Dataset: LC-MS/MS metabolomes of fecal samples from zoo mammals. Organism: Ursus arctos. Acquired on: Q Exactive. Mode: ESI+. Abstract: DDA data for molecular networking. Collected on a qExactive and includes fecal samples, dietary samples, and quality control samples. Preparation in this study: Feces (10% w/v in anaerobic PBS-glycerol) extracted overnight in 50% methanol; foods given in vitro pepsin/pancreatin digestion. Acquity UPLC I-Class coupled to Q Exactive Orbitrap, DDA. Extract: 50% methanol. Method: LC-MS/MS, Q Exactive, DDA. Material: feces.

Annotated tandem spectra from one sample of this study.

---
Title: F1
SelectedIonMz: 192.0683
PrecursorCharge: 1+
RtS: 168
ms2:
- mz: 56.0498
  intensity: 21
  label: "C3H6N+"
- mz: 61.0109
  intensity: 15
  label: "C2H5S+"
- mz: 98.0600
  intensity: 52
  label: "C5H8NO+ (C2H6O2S lost)"
- mz: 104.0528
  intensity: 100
  label: "C4H10NS+ (C3H4O3 lost)"
- mz: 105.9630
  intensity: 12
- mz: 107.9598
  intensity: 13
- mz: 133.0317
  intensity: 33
  label: "C5H9O2S+ (C2H5NO lost)"
- mz: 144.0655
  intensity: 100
  label: "C6H10NO3+ (CH4S lost)"
- mz: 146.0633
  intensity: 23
  label: "C6H12NOS+ (CH2O2 lost)"
- mz: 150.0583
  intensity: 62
  label: "C5H12NO2S+ (C2H2O lost)"
Annotation: N-acetyl-dl-methionine, C7H13NO3S, [M+H]+, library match (level 2). SMILES CSCCC(NC(C)=O)C(=O)O Ambiguous: CCCC(=O)NC(CS)C(=O)O fits too.

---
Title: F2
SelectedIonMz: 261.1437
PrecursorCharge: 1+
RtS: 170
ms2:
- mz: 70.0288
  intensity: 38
  label: "C3H4NO+"
- mz: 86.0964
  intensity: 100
  label: "C5H12N+"
- mz: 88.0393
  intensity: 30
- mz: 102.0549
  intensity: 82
  label: "C4H8NO2+"
- mz: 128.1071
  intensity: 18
  label: "C7H14NO+"
- mz: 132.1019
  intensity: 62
  label: "C6H14NO2+"
- mz: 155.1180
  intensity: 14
  label: "C8H15N2O+"
- mz: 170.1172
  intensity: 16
  label: "C9H16NO2+ (C2H5NO3 lost)"
- mz: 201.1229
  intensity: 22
  label: "C9H17N2O3+ (C2H4O2 lost)"
- mz: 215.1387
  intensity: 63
  label: "C10H19N2O3+ (CH2O2 lost)"
Annotation: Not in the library, but it fragments like Serylleucine (CC(C)CC(NC(=O)C(N)CO)C(=O)O) offset by +42.0106 = +C2H2O. Ion C11H21N2O5+, neutral C11H20N2O5. The formula is firmer than the structure.

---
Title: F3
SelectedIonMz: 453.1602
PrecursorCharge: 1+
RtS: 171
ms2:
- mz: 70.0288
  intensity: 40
  label: "C3H4NO+"
- mz: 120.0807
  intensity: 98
  label: "C8H10N+"
- mz: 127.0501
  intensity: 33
  label: "C5H7N2O2+"
- mz: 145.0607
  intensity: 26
  label: "C5H9N2O3+"
- mz: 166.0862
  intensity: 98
  label: "C9H12NO2+"
- mz: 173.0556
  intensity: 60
  label: "C6H9N2O4+"
- mz: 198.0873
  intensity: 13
  label: "C8H12N3O3+"
- mz: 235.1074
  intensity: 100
  label: "C12H15N2O3+"
- mz: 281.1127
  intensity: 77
  label: "C13H17N2O5+"
- mz: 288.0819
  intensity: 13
  label: "C10H14N3O7+"
Annotation: C19H25N4O9+; most likely C19H24N4O9 as [M+H]+. No structure assigned. Likely class: Polypeptides. Confidence 0.99.
Structure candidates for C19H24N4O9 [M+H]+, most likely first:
NC(CC(=O)O)C(=O)NCC(=O)NC(CC(=O)O)C(=O)NC(Cc1ccccc1)C(=O)O (in silico) (13%)
NC(CC(=O)O)C(=O)NCC(=O)NC(CC(=O)NC(Cc1ccccc1)C(=O)O)C(=O)O (in silico) (3%)
other (84%)

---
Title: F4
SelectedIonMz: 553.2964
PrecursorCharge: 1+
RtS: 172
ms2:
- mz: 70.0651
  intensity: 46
  label: "C4H8N+"
- mz: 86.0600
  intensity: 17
  label: "C4H8NO+"
- mz: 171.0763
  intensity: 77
  label: "C7H11N2O3+"
- mz: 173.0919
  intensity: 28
  label: "C7H13N2O3+"
- mz: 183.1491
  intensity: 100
  label: "C10H19N2O+"
- mz: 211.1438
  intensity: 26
  label: "C11H19N2O2+"
- mz: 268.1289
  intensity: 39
  label: "C12H18N3O4+"
- mz: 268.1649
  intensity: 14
  label: "C13H22N3O3+"
- mz: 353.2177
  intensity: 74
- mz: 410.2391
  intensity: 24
  label: "C19H32N5O5+"
Annotation: C25H41N6O8+; most likely C25H40N6O8 as [M+H]+. No structure assigned. Confidence 0.92.

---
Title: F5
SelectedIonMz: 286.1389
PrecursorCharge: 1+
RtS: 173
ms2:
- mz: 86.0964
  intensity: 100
  label: "C5H12N+"
- mz: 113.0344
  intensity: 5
  label: "C4H5N2O2+"
- mz: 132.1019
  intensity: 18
  label: "C6H14NO2+"
- mz: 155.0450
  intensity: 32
  label: "C6H7N2O3+"
Annotation: C12H20N3O5+; most likely C12H19N3O5 as [M+H]+. No structure assigned. Likely class: Carboxylic acids and derivatives. Confidence 0.93.
Structure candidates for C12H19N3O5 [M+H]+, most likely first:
CC(C)CC(NC(=O)CCC1NC(=O)NC1=O)C(=O)O (26%)
other (74%)

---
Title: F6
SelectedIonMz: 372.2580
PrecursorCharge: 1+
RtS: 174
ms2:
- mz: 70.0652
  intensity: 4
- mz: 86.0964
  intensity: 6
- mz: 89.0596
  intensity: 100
  label: "C4H9O2+"
- mz: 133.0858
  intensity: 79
  label: "C6H13O3+"
- mz: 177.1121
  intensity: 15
  label: "C8H17O4+"
- mz: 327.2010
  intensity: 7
  label: "C14H31O8+ (C2H7N lost)"
Annotation: C16H38NO8+; most likely C16H34O8 as [M+NH4]+. No structure assigned. Confidence 0.97.
Structure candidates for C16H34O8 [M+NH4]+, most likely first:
CCOCCOCCOCCOCCOCCOCCOCCO (30%)
other (70%)

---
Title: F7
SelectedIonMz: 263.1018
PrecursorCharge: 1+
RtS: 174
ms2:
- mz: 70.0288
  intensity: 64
  label: "C3H4NO+"
- mz: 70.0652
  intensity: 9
  label: "C4H8N+"
- mz: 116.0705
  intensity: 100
  label: "C5H10NO2+"
- mz: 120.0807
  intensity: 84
  label: "C8H10N+"
- mz: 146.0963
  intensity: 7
  label: "C10H12N+"
- mz: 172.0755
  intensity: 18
  label: "C11H10NO+ (C2H5NO3 lost)"
- mz: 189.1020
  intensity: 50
  label: "C11H13N2O+ (C2H2O3 lost)"
- mz: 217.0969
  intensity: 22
  label: "C12H13N2O2+ (CH2O2 lost)"
- mz: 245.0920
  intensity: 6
  label: "C13H13N2O3+ (H2O lost)"
Annotation: C13H15N2O4+; most likely C13H14N2O4 as [M+H]+. No structure assigned. Confidence 0.86.
Structure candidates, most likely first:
O=C(O)CC1NC(=O)C(Cc2ccccc2)NC1=O as [M+H]+ (33%)
5-benzyl-1-methyl-3,6-dioxopiperazine-2-carboxylic acid, CN1C(=O)C(Cc2ccccc2)NC(=O)C1C(=O)O as [M+H]+ (6%)
Asp-Phe, NC(CC(=O)O)C(=O)NC(Cc1ccccc1)C(=O)O as [M+H-H2O]+ (6%)
6-amino-3-benzyl-1,4-oxazocane-2,5,8-trione, NC1CC(=O)OC(=O)C(Cc2ccccc2)NC1=O as [M+H]+ (5%)
other (50%)

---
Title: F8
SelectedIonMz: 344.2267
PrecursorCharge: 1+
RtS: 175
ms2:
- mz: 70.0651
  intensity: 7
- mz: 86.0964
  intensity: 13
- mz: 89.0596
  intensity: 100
  label: "C4H9O2+"
- mz: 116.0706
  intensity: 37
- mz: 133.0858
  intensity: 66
  label: "C6H13O3+"
- mz: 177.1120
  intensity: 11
  label: "C8H17O4+"
- mz: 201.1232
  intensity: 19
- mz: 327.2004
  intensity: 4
  label: "C14H31O8+ (NH3 lost)"
Annotation: Composition C14H34NO8+; not identified further. Likely class: Organooxygen compounds. Confidence 1.00.

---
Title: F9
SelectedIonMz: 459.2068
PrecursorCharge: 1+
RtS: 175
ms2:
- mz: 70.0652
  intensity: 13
  label: "C4H8N+"
- mz: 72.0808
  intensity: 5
  label: "C4H10N+"
- mz: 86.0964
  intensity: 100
  label: "C5H12N+"
- mz: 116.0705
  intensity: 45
  label: "C5H10NO2+"
- mz: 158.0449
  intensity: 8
  label: "C6H8NO4+"
- mz: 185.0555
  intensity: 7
  label: "C7H9N2O4+"
- mz: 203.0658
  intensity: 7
  label: "C7H11N2O5+"
- mz: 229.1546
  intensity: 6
  label: "C11H21N2O3+"
- mz: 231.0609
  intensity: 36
  label: "C8H11N2O6+"
- mz: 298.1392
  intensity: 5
  label: "C13H20N3O5+"
Annotation: C19H31N4O9+; most likely C19H30N4O9 as [M+H]+. No structure assigned. Likely class: Polypeptides. Confidence 0.99.
Structure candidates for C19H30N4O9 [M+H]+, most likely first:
CC(C)CC(NC(=O)C(CC(=O)O)NC(=O)C(N)CC(=O)O)C(=O)N1CCCC1C(=O)O (in silico) (5%)
CCC(C)C(NC(=O)C(CC(=O)O)NC(=O)C(N)CC(=O)O)C(=O)N1CCCC1C(=O)O (in silico) (5%)
other (90%)

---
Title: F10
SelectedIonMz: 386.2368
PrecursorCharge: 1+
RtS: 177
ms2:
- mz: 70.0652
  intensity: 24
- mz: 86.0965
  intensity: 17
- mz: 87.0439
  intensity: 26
  label: "C4H7O2+"
- mz: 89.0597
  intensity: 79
  label: "C4H9O2+"
- mz: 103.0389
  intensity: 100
  label: "C4H7O3+"
- mz: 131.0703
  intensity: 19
  label: "C6H11O3+"
- mz: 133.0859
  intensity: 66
  label: "C6H13O3+"
- mz: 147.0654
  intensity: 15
  label: "C6H11O4+"
- mz: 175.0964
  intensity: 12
  label: "C8H15O4+"
- mz: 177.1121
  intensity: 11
  label: "C8H17O4+"
Annotation: Composition C16H36NO9+; not identified further. Likely class: Carboxylic acids and derivatives. Confidence 0.98.

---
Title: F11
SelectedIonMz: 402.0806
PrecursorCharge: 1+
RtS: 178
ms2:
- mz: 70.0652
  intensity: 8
  label: "C4H8N+"
- mz: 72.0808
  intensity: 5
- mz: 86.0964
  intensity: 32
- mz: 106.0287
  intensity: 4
  label: "C6H4NO+"
- mz: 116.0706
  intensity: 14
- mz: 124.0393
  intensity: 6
  label: "C6H6NO2+"
- mz: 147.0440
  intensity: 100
  label: "C9H7O2+"
- mz: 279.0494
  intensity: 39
  label: "C13H11O7+"
Annotation: Composition C19H16NO9+; not identified further. Likely class: Carboxylic acids and derivatives. Confidence 0.98.

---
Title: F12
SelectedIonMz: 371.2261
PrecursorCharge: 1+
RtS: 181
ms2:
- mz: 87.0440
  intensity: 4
  label: "C4H7O2+"
- mz: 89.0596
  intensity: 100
  label: "C4H9O2+"
- mz: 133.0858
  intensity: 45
  label: "C6H13O3+"
- mz: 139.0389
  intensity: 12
  label: "C7H7O3+"
- mz: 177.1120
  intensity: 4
  label: "C8H17O4+"
Annotation: Octaethylene glycol, OCCOCCOCCOCCOCCOCCOCCOCCO; C16H34O9, [M+H]+. No standard was run. Confidence 0.91.
Structure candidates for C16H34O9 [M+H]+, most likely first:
Octaethylene glycol, OCCOCCOCCOCCOCCOCCOCCOCCO (91%)
other (9%)

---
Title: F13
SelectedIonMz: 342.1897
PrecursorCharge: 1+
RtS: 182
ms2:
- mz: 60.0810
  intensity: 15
  label: "C3H10N+"
- mz: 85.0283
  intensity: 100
  label: "C4H5O2+"
- mz: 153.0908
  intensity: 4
  label: "C9H13O2+"
- mz: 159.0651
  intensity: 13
  label: "C7H11O4+"
- mz: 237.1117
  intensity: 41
  label: "C13H17O4+"
- mz: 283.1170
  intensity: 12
  label: "C14H19O6+ (C3H9N lost)"
- mz: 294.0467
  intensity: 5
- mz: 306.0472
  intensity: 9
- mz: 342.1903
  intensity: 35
  label: "precursor"
Annotation: CAR 10:3;O2, C17H27NO6, [M+H]+; acylcarnitine by its class-specific fragments.

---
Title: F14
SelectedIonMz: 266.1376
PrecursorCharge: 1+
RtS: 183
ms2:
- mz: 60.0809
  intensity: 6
  label: "C3H10N+ protonated trimethylamine"
- mz: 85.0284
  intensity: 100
  label: "C4H5O2+ acylcarnitine marker"
- mz: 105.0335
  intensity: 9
  label: "C7H5O+ benzoyl"
- mz: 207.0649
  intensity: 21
  label: "C11H11O4+ (C3H9N lost)"
- mz: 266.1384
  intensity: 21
  label: "precursor"
Annotation: Putatively Benzoyl-carnitine (C14H20NO4, [M]+): C[N+](C)(C)CC(CC(=O)O)OC(=O)c1ccccc1

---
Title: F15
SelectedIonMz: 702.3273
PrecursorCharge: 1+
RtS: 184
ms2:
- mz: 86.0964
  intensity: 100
  label: "C5H12N+"
- mz: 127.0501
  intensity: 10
  label: "C5H7N2O2+"
- mz: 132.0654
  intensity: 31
  label: "C5H10NO3+"
- mz: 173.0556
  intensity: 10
  label: "C6H9N2O4+"
- mz: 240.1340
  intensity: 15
  label: "C11H18N3O3+"
- mz: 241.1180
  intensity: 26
  label: "C11H17N2O4+"
- mz: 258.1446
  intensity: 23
  label: "C11H20N3O4+"
- mz: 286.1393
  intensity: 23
  label: "C12H20N3O5+"
- mz: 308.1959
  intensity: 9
  label: "C16H26N3O3+"
- mz: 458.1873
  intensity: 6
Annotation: C29H48N7O13+; most likely C29H47N7O13 as [M+H]+. No structure assigned. Confidence 0.95.

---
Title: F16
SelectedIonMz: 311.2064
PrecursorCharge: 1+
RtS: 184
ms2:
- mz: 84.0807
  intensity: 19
  label: "C5H10N+"
- mz: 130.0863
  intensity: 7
  label: "C6H12NO2+"
- mz: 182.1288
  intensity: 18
  label: "C9H16N3O+"
- mz: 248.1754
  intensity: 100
  label: "C14H22N3O+ (CH5NO2 lost)"
- mz: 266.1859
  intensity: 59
  label: "C14H24N3O2+ (CH3NO lost)"
- mz: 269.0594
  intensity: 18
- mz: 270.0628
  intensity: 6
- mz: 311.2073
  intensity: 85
  label: "precursor"
Annotation: C15H27N4O3+; most likely C15H26N4O3 as [M+H]+. No structure assigned. Likely class: Carboxylic acids and derivatives. Confidence 0.71.

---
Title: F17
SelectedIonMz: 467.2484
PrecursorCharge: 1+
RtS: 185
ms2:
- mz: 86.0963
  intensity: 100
  label: "C5H12N+"
- mz: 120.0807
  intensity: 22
  label: "C8H10N+"
- mz: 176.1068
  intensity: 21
  label: "C11H14NO+"
- mz: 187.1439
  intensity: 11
  label: "C9H19N2O2+"
- mz: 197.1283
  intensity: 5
  label: "C10H17N2O2+"
- mz: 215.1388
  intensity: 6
  label: "C10H19N2O3+"
- mz: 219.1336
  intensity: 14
  label: "C9H19N2O4+"
- mz: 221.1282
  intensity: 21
  label: "C12H17N2O2+"
- mz: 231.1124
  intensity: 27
  label: "C13H15N2O2+"
- mz: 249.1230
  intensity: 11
  label: "C13H17N2O3+"
Annotation: Composition C22H35N4O7+; not identified further. Confidence 1.00.

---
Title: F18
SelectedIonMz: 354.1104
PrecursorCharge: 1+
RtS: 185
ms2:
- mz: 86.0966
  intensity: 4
  label: "C5H12N+"
- mz: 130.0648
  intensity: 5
  label: "C9H8N+"
- mz: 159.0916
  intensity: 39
  label: "C10H11N2+"
- mz: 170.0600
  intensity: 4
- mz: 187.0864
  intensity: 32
  label: "C11H11N2O+"
- mz: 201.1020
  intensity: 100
  label: "C12H13N2O+"
- mz: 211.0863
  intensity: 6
  label: "C13H11N2O+"
- mz: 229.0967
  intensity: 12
  label: "C13H13N2O2+"
- mz: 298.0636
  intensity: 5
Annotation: C15H20N3O5S+; most likely C15H19N3O5S as [M+H]+. No structure assigned. Likely class: Carboxylic acids and derivatives. Confidence 1.00.
Structure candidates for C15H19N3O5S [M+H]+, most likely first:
CC(=O)NC(Cc1c[nH]c2ccccc12)C(=O)NCCS(=O)(=O)O (in silico) (21%)
other (79%)

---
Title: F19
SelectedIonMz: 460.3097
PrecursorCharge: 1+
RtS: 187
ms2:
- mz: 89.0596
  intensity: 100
  label: "C4H9O2+"
- mz: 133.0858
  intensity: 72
  label: "C6H13O3+"
- mz: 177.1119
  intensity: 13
  label: "C8H17O4+"
Annotation: C20H46NO10+; most likely C20H42O10 as [M+NH4]+. No structure assigned. Likely class: Organooxygen compounds. Confidence 0.98.
Structure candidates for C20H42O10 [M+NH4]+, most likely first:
OCCOCCOCCOCCOCCCCOCCOCCOCCOCCO (48%)
PEG-10EO, CCOCCOCCOCCOCCOCCOCCOCCOCCOCCO (8%)
other (44%)

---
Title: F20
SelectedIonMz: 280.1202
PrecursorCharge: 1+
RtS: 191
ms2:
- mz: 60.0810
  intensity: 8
  label: "C3H10N+"
- mz: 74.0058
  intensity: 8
  label: "C2H4NS+"
- mz: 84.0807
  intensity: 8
  label: "C5H10N+"
- mz: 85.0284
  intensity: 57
  label: "C4H5O2+"
- mz: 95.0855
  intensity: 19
  label: "C7H11+"
- mz: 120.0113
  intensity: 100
  label: "C3H6NO2S+"
- mz: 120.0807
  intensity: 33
  label: "C8H10N+"
- mz: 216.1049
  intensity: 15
  label: "C10H18NO2S+ (CH2O2 + H2O lost)"
- mz: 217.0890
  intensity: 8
  label: "C10H17O3S+ (CH5NO2 lost)"
- mz: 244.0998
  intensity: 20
  label: "C11H18NO3S+ (2 H2O lost)"
Annotation: C11H22NO5S+; most likely C11H21NO5S as [M+H]+. No structure assigned. Likely class: Carboxylic acids and derivatives. Confidence 0.96.
Structure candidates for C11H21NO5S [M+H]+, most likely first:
CCCCCC(O)C(SCC(N)C(=O)O)C(=O)O (in silico) (15%)
other (85%)

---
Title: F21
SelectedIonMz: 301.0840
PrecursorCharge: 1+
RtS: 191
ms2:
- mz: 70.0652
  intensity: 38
  label: "C4H8N+"
- mz: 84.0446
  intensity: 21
  label: "C4H6NO+"
- mz: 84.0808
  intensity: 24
  label: "C5H10N+"
- mz: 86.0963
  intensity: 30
  label: "C5H12N+"
- mz: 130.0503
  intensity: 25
  label: "C5H8NO3+"
- mz: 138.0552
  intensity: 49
  label: "C7H8NO2+"
- mz: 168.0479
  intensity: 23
  label: "C8H10NOS+"
- mz: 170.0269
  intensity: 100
  label: "C7H8NO2S+"
- mz: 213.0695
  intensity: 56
  label: "C9H13N2O2S+ (C3H4O3 lost)"
- mz: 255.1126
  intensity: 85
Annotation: C12H17N2O5S+; most likely C12H16N2O5S as [M+H]+. No structure assigned. Confidence 0.94.

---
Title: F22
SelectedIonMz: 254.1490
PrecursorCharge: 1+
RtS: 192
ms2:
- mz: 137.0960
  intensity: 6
  label: "C9H13O+"
- mz: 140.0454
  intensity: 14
  label: "C5H6N3O2+"
- mz: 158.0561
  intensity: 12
  label: "C5H8N3O3+ (C7H12 lost)"
- mz: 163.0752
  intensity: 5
  label: "C10H11O2+ (C2H9N3O lost)"
- mz: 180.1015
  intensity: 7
  label: "C10H14NO2+ (C2H6N2O lost)"
- mz: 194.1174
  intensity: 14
  label: "C11H16NO2+ (CH4N2O lost)"
- mz: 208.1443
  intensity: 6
  label: "C11H18N3O+ (CH2O2 lost)"
- mz: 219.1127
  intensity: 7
  label: "C12H15N2O2+ (H2O + NH3 lost)"
- mz: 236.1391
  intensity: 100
  label: "C12H18N3O2+ (H2O lost)"
- mz: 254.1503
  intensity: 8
  label: "precursor"
Annotation: C12H20N3O3+; most likely C12H19N3O3 as [M+H]+. No structure assigned. Confidence 0.94.

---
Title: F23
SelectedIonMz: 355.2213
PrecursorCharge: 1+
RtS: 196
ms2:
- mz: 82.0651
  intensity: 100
  label: "C5H8N+"
- mz: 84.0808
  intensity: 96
  label: "C5H10N+"
- mz: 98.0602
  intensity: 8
  label: "C5H8NO+"
- mz: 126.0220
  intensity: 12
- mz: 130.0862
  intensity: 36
  label: "C6H12NO2+"
- mz: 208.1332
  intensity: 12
  label: "C12H18NO2+"
- mz: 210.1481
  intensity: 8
  label: "C12H20NO2+"
- mz: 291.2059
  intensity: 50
  label: "C17H27N2O2+ (CH2O2 + H2O lost)"
- mz: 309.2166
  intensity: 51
  label: "C17H29N2O3+ (CH2O2 lost)"
- mz: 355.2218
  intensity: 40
  label: "precursor"
Annotation: Best ion formula, uncertain: C18H31N2O5+. This ion alone may not settle the call. Confidence 0.78.

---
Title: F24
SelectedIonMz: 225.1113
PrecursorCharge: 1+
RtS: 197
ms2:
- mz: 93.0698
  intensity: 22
  label: "C7H9+"
- mz: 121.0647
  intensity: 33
  label: "C8H9O+"
- mz: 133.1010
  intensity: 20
  label: "C10H13+ (C2H4O4 lost)"
- mz: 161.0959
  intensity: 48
  label: "C11H13O+ (CH2O2 + H2O lost)"
- mz: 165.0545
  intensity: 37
  label: "C9H9O3+ (C3H8O lost)"
- mz: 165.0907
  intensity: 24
  label: "C10H13O2+ (C2H4O2 lost)"
- mz: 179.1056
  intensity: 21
  label: "C11H15O2+ (CH2O2 lost)"
- mz: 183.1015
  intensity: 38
  label: "C10H15O3+ (C2H2O lost)"
- mz: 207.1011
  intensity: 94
  label: "C12H15O3+ (H2O lost)"
- mz: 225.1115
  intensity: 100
  label: "precursor"
Annotation: C12H17O4+; most likely C12H16O4 as [M+H]+. No structure assigned. Confidence 0.92.
Structure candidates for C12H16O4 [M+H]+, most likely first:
CC=CC1OC2CC(C)OC(=O)C2=CC1O (11%)
Senkyunolide-H, CCCC=C1OC(=O)C2=C1CCC(O)C2O (4%)
other (85%)

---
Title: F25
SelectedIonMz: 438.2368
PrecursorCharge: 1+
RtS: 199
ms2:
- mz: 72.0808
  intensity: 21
  label: "C4H10N+"
- mz: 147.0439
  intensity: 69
  label: "C9H7O2+"
- mz: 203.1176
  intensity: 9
  label: "C12H15N2O+"
- mz: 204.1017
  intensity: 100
  label: "C12H14NO2+"
- mz: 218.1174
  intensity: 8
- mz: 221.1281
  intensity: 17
  label: "C12H17N2O2+"
- mz: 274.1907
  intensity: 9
  label: "C16H24N3O+"
- mz: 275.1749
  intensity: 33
  label: "C16H23N2O2+"
- mz: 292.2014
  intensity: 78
  label: "C16H26N3O2+"
- mz: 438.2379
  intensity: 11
  label: "precursor"
Annotation: Level 3: C25H31N3O4 | [M+H]+ | Dicoumaroyl Spermidine or isomer | C(=CC(=O)NCCCNCCCCNC(=O)C=Cc1ccc(O)cc1)c1ccc(O)cc1

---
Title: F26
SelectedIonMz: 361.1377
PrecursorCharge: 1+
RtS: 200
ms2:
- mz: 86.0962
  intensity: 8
  label: "C5H12N+"
- mz: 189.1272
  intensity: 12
  label: "C13H17O+"
- mz: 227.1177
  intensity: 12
  label: "C14H15N2O+"
- mz: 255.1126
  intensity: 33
  label: "C15H15N2O2+"
- mz: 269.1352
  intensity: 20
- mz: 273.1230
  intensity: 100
  label: "C15H17N2O3+ (C3H4O3 lost)"
- mz: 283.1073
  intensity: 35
  label: "C16H15N2O3+ (C2H6O3 lost)"
- mz: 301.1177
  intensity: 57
  label: "C16H17N2O4+ (C2H4O2 lost)"
- mz: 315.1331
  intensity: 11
  label: "C17H19N2O4+ (CH2O2 lost)"
- mz: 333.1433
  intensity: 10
  label: "C17H21N2O5+ (CO lost)"
Annotation: C18H21N2O6+; most likely C18H20N2O6 as [M+H]+. No structure assigned. Confidence 0.93.
Structure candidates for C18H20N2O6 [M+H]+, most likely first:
CC1=C(CCC(=O)O)C(=Cc2[nH]c(C=O)c(C)c2CCC(=O)O)NC1=O (in silico) (9%)
Cc1c(-c2[nH]c(C=O)c(CCC(=O)O)c2C)[nH]c(C=O)c1CCC(=O)O (in silico) (3%)
Cc1c(C=O)[nH]c(-c2[nH]c(C=O)c(C)c2CCC(=O)O)c1CCC(=O)O (in silico) (3%)
other (85%)

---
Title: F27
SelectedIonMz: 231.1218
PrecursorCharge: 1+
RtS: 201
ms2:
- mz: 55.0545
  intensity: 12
  label: "C4H7+"
- mz: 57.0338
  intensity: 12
  label: "C3H5O+"
- mz: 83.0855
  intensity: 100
  label: "C6H11+"
- mz: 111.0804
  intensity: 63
  label: "C7H11O+"
- mz: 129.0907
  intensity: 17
  label: "C7H13O2+"
- mz: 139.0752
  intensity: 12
  label: "C8H11O2+ (C3H8O3 lost)"
- mz: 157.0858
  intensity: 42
  label: "C8H13O3+ (C3H6O2 lost)"
- mz: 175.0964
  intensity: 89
  label: "C8H15O4+ (C3H4O lost)"
- mz: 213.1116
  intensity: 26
  label: "C11H17O4+ (H2O lost)"
- mz: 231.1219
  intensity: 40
  label: "precursor"
Annotation: Composition C11H19O5+; not identified further. Confidence 0.99.
Structure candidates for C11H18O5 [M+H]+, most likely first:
8-(oxiran-2-ylmethoxy)-8-oxooctanoic acid, O=C(O)CCCCCCC(=O)OCC1CO1 (24%)
O=C1CCCCCCC(=O)OC(CO)CO1 (in silico) (3%)
other (73%)

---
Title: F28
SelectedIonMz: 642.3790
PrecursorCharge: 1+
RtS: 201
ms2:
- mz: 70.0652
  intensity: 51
  label: "C4H8N+"
- mz: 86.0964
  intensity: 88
  label: "C5H12N+"
- mz: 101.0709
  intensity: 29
  label: "C4H9N2O+"
- mz: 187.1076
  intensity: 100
  label: "C8H15N2O3+"
- mz: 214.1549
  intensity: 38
  label: "C10H20N3O2+"
- mz: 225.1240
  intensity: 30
  label: "C11H17N2O3+"
- mz: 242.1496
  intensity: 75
  label: "C11H20N3O3+"
- mz: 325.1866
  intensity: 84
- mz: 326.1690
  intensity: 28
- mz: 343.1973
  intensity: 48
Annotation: C29H52N7O9+; most likely C29H51N7O9 as [M+H]+. No structure assigned. Likely class: Carboxylic acids and derivatives. Confidence 0.98.

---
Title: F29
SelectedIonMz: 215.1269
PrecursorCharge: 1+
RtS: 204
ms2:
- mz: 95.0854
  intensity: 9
  label: "C7H11+"
- mz: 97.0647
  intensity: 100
  label: "C6H9O+"
- mz: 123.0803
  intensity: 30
  label: "C8H11O+ (C3H8O3 lost)"
- mz: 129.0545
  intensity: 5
  label: "C6H9O3+ (C5H10O lost)"
- mz: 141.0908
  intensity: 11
  label: "C8H13O2+ (C3H6O2 lost)"
- mz: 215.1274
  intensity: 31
  label: "precursor"
Annotation: C11H19O4+; most likely C11H18O4 as [M+H]+. No structure assigned. Confidence 0.73.

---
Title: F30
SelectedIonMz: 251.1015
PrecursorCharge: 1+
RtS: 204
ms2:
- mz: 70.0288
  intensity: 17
  label: "C3H4NO+"
- mz: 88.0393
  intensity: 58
  label: "C3H6NO2+"
- mz: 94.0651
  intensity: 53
  label: "C6H8N+"
- mz: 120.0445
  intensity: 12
  label: "C7H6NO+"
- mz: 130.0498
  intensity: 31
  label: "C5H8NO3+"
- mz: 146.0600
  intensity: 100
  label: "C9H8NO+"
- mz: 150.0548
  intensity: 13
  label: "C8H8NO2+"
- mz: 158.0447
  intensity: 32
  label: "C6H8NO4+ (C6H7N lost)"
- mz: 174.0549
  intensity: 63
  label: "C10H8NO2+ (C2H7NO2 lost)"
- mz: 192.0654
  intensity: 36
  label: "C10H10NO3+ (C2H5NO lost)"
Annotation: Level 2: C12H14N2O4 | [M+H]+ | CC(=O)NC(CC(=O)c1ccccc1N)C(=O)O
